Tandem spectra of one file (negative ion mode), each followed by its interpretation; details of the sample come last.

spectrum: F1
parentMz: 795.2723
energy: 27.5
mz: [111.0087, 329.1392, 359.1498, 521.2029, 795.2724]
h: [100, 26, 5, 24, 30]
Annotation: No confident match or formula.

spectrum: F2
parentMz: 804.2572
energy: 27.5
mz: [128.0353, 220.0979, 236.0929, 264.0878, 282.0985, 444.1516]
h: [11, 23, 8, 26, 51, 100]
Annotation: No annotation.

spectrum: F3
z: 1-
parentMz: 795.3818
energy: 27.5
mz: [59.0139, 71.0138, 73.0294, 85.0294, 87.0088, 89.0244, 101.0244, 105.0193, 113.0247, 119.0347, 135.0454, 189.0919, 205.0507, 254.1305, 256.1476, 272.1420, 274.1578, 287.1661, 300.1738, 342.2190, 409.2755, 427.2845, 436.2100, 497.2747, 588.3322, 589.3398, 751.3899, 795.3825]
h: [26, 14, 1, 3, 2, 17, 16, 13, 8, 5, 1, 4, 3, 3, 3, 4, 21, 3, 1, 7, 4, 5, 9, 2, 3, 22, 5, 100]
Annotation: Ion C40H59O16-, likely [M-H]- of C40H60O16; structure open. (p = 0.92).
Fragment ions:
- 795.3825 precursor
- 751.3899 C39H59O14- (CO2 lost)
- 589.3398 C33H49O9-
- 497.2747 C26H41O9-
- 436.2100 C23H32O8-•
- 427.2845 C27H39O4-
- 409.2755 C27H37O3-
- 342.2190 C22H30O3-•
- 287.1661 C18H23O3-
- 274.1578 C17H22O3-•
- 272.1420 C17H20O3-•
- 256.1476 C17H20O2-•
- 254.1305 C17H18O2-•
- 205.0507 C11H9O4-
- 189.0919 C12H13O2-
- 135.0454 C8H7O2-
- 119.0347 C4H7O4-
- 113.0247 C5H5O3-
- 105.0193 C3H5O4-
- 101.0244 C4H5O3-
- 89.0244 C3H5O3-
- 87.0088 C3H3O3-
- 85.0294 C4H5O2-
- 73.0294 C3H5O2-
- 71.0138 C3H3O2-
- 59.0139 C2H3O2-

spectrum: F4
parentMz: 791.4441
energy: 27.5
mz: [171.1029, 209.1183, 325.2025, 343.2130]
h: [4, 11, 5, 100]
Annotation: Not annotated.

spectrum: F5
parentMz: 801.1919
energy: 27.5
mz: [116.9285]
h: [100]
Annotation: Unknown.

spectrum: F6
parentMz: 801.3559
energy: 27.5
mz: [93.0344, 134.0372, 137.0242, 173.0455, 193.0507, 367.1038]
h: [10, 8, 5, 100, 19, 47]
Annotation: Not annotated.

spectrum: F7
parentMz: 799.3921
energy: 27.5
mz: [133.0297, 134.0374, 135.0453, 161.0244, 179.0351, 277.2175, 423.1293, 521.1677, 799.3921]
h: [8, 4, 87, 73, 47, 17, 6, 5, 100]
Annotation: No confident match or formula.

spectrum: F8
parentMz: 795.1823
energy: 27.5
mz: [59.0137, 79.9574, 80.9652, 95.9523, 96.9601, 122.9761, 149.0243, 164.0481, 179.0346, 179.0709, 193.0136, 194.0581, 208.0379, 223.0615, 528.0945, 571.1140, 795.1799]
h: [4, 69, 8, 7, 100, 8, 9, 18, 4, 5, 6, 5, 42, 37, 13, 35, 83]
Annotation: Unassigned.

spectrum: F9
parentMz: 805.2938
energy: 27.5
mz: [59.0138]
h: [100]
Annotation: No annotation.

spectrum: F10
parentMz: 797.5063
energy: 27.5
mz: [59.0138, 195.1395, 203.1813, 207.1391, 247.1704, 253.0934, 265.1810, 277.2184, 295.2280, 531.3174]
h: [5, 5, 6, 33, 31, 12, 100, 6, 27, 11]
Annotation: No confident match or formula.

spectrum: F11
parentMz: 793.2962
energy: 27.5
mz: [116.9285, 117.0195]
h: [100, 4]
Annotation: Unassigned.

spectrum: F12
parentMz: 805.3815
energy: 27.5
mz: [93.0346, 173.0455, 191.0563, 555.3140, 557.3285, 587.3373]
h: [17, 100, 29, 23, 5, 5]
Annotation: No annotation.

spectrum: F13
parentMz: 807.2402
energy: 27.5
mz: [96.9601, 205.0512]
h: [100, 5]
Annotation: No annotation.

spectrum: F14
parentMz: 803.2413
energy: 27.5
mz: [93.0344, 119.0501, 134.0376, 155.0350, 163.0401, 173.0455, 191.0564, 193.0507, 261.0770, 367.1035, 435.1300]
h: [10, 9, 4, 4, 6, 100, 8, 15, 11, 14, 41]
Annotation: Unassigned.

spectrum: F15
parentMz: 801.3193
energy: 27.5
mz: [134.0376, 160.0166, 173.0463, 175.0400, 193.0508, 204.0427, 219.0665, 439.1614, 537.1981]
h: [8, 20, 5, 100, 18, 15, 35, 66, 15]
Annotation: No annotation.

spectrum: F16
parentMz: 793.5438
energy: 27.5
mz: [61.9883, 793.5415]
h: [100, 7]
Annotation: No annotation.

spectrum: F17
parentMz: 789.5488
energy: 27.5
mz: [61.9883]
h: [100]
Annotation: Not annotated.

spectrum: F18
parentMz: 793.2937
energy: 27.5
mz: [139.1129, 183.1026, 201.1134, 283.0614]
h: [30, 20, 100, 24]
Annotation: Unassigned.

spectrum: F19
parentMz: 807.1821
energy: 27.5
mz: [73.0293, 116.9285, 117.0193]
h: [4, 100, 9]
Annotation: Unassigned.

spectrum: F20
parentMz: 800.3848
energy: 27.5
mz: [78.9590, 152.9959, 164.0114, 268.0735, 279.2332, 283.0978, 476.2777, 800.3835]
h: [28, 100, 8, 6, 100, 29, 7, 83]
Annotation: No annotation.

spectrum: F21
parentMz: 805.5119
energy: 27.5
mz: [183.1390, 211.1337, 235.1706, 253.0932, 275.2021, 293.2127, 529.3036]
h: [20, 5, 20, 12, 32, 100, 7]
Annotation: Unknown.

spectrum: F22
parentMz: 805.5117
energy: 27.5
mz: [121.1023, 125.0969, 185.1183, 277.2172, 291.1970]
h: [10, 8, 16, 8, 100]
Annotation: Unknown.

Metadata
Source given for the study: Coptis chinensis
MS platform: Q Exactive
Data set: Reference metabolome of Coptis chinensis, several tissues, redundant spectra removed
